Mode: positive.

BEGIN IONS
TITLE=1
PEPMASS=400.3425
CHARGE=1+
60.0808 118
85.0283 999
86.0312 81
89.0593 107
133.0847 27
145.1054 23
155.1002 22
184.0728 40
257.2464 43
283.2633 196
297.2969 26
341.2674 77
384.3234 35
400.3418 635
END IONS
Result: Main product ions: 283.2633 C18H35O2+, 85.0283 C4H5O2+, 60.0808 C3H10N+. Level 3: CAR 16:0 | C23H45NO4 | [M+H]+. Retention time: 2.7 min.

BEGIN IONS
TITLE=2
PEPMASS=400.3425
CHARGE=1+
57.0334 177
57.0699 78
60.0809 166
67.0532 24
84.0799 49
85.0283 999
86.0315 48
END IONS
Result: Ion formula C23H46NO4+; adduct and structure open. Class: Fatty Acyls. (p = 1.00). Retention time: 3.0 min.

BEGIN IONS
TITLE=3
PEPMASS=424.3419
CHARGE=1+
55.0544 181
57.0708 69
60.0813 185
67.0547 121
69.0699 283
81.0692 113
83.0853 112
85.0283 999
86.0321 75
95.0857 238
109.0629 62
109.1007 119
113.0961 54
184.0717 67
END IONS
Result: Ion formula C25H46NO4+; adduct and structure open. (p = 0.97). Retention time: 2.8 min.

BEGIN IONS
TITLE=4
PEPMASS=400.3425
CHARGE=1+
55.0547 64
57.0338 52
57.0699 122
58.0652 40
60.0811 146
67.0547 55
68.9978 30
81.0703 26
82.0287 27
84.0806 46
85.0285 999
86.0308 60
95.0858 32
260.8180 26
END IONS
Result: Ion formula C23H46NO4+; adduct and structure open. (p = 0.99). Retention time: 2.7 min.

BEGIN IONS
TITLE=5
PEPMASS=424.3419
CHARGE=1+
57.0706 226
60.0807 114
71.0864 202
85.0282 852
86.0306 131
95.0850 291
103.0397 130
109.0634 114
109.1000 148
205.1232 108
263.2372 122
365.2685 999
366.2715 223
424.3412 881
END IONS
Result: Fragment formulas: 365.2685 C22H37O4+, 95.0850 C7H11+, 85.0282 C4H5O2+. Level 3: CAR 18:2 | C25H45NO4 | [M+H]+. Retention time: 2.8 min.

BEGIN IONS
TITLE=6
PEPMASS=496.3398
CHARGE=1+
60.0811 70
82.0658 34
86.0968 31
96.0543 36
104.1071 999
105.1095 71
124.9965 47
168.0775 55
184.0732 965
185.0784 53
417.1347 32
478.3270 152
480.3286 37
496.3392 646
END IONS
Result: [M+H]+ of LPC 16:0, C24H50NO7P (rule-based lipid annotation). Branching and the place of the chain on the backbone are not determined. Retention time: 2.5 min.

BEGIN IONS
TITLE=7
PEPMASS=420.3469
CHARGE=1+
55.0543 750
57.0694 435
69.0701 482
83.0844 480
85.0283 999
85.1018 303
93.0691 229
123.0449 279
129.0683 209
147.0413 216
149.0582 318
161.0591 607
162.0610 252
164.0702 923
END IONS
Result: Ion formula C26H46NO3+; adduct and structure open. (p = 0.93). Retention time: 2.5 min.

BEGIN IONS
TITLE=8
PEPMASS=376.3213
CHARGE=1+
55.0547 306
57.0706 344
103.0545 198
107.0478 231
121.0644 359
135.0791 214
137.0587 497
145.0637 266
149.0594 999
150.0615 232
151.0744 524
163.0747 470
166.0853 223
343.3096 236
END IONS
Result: Ion formula C24H42NO2+; adduct and structure open. (p = 0.98). Retention time: 2.3 min.

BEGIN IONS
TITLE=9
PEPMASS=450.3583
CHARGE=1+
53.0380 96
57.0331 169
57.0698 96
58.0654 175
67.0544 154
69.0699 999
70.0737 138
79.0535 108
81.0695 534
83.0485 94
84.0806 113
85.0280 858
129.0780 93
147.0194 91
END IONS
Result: Ion formula C27H48NO4+; adduct and structure open. (p = 1.00). Retention time: 2.5 min.

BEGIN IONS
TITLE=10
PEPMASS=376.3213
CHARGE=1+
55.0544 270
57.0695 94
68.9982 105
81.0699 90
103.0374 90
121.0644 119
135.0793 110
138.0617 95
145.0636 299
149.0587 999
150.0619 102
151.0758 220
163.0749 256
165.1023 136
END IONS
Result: Ion formula C24H42NO2+; adduct and structure open. (p = 0.99). Retention time: 2.3 min.

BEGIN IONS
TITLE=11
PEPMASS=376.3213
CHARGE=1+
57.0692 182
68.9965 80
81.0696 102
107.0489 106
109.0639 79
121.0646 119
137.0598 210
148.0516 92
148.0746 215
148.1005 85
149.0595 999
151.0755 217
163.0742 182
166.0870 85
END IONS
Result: Ion formula C24H42NO2+; adduct and structure open. (p = 0.98). Retention time: 2.3 min.

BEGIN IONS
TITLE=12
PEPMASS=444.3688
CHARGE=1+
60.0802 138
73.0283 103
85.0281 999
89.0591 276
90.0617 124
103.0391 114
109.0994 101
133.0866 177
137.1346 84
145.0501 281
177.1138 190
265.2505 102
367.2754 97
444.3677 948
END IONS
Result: Level 3: CAR 18:0;O | C25H49NO5 | [M+H]+. Retention time: 2.7 min.

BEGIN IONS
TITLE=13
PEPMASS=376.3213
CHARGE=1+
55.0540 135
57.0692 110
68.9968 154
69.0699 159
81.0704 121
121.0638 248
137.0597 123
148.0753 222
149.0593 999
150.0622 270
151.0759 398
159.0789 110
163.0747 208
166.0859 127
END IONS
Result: Fragments: 163.0747 C10H11O2+, 149.0593 C9H9O2+, 148.0753 C9H10NO+, 121.0638 C8H9O+. Ion formula C24H42NO2+; adduct and structure open. (p = 0.98). Retention time: 2.3 min.

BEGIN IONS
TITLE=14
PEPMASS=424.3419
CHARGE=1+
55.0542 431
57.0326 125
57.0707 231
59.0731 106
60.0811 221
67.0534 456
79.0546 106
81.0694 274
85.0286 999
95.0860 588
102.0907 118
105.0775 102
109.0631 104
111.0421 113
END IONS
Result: Ion formula C25H46NO4+; adduct and structure open. Class: Fatty Acyls. (p = 0.99). Retention time: 2.8 min.

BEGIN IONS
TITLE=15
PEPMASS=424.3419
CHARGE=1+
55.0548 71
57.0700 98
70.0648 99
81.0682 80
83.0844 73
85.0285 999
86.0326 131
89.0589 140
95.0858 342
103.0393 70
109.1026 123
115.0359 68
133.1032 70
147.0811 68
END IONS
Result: Ion formula C25H46NO4+; adduct and structure open. (p = 0.98). Retention time: 2.8 min.

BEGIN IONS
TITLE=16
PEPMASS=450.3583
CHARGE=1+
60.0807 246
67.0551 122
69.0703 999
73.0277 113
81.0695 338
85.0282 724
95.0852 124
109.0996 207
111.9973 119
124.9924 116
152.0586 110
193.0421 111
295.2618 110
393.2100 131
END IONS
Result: Ion formula C27H48NO4+; adduct and structure open. (p = 0.97). Retention time: 2.5 min.

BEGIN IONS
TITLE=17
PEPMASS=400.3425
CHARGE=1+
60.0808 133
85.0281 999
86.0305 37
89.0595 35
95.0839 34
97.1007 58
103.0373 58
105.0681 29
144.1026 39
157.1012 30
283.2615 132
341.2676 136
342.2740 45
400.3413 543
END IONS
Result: Lipid: CAR 16:0 (C23H45NO4, [M+H]+). Retention time: 2.8 min.

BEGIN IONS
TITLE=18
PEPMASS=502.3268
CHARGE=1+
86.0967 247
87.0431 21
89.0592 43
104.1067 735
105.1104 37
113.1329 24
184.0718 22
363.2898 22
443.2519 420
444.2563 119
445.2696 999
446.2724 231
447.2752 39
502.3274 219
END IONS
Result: [M+Na]+ of C24H50NO6P. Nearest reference: LPC O-16:1; the fit is partial. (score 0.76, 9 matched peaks). Retention time: 3.2 min.

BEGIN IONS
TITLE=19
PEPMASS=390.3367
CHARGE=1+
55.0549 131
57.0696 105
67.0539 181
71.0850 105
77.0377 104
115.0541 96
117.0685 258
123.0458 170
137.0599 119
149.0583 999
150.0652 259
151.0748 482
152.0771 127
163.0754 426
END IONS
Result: Ion formula C25H44NO2+; adduct and structure open. (p = 0.99). Retention time: 2.8 min.

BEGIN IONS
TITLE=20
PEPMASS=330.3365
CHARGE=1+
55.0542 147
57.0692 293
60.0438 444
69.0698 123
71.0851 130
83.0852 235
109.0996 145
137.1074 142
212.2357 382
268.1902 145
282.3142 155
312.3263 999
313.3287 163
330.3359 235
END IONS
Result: Fragments: 312.3263 C20H42NO+, 212.2357 C14H30N+, 60.0438 C2H6NO+. Ion formula C20H44NO2+; adduct and structure open. (p = 0.99). Retention time: 2.7 min.

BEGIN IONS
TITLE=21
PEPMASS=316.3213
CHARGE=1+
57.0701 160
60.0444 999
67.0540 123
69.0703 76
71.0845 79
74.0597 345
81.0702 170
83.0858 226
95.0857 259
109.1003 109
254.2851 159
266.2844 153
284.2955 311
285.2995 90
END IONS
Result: Assigned ions: 74.0597 C3H8NO+, 60.0444 C2H6NO+. C19H42NO2+; most likely C19H41NO2 as [M+H]+. No structure assigned. (p = 0.97). Retention time: 2.2 min.

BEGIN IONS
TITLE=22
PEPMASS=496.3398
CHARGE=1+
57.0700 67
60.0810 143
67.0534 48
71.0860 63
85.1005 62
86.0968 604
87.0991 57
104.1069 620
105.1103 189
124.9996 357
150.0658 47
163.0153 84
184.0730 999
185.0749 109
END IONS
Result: Lipid: LPC 16:0 (C24H50NO7P, [M+H]+). Retention time: 2.5 min.

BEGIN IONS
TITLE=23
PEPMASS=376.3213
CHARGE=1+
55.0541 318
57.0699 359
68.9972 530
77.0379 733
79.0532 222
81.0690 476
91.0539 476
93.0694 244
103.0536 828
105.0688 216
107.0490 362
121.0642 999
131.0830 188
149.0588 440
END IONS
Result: Assigned ions: 121.0642 C8H9O+, 103.0536 C8H7+, 91.0539 C7H7+, 81.0690 C6H9+, 77.0379 C6H5+, 68.9972 C3HO2+. Tentative composition C24H42NO2+. (p = 0.62). Retention time: 2.3 min.

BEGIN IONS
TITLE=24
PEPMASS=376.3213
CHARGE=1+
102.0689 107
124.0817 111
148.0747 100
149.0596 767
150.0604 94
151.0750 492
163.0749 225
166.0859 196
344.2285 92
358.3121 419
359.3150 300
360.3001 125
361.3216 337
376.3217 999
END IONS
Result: C24H42NO2+; most likely C24H41NO2 as [M+H]+. No structure assigned. (p = 0.90). Retention time: 2.3 min.
Ranked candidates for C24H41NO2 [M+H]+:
CCCCCCCCCCCCCCCCNC(C(=O)O)c1ccccc1 0.15
something else 0.85

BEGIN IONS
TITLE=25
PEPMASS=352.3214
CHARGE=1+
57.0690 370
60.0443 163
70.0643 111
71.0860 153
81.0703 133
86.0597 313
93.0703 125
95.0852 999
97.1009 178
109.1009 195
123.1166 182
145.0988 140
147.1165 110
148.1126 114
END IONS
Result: Assigned ions: 123.1166 C9H15+, 109.1009 C8H13+, 97.1009 C7H13+, 95.0852 C7H11+, 86.0597 C4H8NO+, 57.0690 C4H9+. C22H42NO2+; most likely C22H41NO2 as [M+H]+. No structure assigned. (p = 0.84). Retention time: 2.2 min.

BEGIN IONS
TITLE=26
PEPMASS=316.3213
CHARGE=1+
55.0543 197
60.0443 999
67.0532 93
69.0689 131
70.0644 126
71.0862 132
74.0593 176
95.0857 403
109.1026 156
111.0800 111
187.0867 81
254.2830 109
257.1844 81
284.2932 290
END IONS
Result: C19H42NO2+; most likely C19H41NO2 as [M+H]+. No structure assigned. (p = 0.94). Retention time: 2.4 min.

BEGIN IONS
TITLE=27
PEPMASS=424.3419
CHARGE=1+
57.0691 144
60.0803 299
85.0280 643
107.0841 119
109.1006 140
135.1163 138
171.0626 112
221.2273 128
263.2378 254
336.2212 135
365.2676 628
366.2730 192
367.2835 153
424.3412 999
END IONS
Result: Fragments are those of a acylcarnitine. Mass fits CAR 18:2, C25H45NO4, as [M+H]+. Retention time: 2.8 min.

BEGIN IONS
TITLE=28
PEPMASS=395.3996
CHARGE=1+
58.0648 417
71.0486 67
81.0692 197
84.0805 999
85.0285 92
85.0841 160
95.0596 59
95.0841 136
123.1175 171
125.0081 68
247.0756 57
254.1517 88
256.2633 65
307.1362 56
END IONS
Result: Fragments: 84.0805 C5H10N+, 81.0692 C6H9+, 71.0486 C4H7O+, 58.0648 C3H8N+. Ion formula C25H51N2O+; adduct and structure open. (p = 0.91). Retention time: 2.6 min.

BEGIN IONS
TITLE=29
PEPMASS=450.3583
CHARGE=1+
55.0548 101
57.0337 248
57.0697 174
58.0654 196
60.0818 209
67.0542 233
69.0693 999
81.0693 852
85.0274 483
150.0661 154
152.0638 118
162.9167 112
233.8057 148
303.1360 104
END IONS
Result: Ion formula C27H48NO4+; adduct and structure open. (p = 1.00). Retention time: 2.5 min.

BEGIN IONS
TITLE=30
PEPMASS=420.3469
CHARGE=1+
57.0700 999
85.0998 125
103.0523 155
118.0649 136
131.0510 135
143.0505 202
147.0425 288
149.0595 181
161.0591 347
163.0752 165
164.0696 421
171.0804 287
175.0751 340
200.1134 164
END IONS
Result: Main product ions: 164.0696 C9H10NO2+, 161.0591 C10H9O2+, 57.0700 C4H9+. Ion formula C26H46NO3+; adduct and structure open. (p = 0.95). Retention time: 2.4 min.

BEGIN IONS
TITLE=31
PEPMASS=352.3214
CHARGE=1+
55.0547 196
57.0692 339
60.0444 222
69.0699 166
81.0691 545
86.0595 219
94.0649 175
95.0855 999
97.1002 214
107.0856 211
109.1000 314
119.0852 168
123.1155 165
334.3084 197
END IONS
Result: C22H42NO2+; most likely C22H41NO2 as [M+H]+. No structure assigned. (p = 0.84). Retention time: 2.2 min.

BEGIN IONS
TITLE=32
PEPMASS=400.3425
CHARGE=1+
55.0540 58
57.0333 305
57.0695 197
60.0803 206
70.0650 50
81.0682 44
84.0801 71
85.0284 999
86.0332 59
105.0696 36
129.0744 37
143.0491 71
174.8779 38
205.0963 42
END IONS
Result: Ion formula C23H46NO4+; adduct and structure open. (p = 0.99). Retention time: 2.8 min.

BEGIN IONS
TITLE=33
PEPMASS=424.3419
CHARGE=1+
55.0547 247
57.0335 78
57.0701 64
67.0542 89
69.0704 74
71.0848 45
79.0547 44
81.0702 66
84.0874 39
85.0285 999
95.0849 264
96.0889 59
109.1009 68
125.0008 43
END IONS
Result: Ion formula C25H46NO4+; adduct and structure open. (p = 0.99). Retention time: 2.8 min.

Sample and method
Species: Tunicata
Mass spectrometer: 6545 Q-TOF LC/MS
Preparation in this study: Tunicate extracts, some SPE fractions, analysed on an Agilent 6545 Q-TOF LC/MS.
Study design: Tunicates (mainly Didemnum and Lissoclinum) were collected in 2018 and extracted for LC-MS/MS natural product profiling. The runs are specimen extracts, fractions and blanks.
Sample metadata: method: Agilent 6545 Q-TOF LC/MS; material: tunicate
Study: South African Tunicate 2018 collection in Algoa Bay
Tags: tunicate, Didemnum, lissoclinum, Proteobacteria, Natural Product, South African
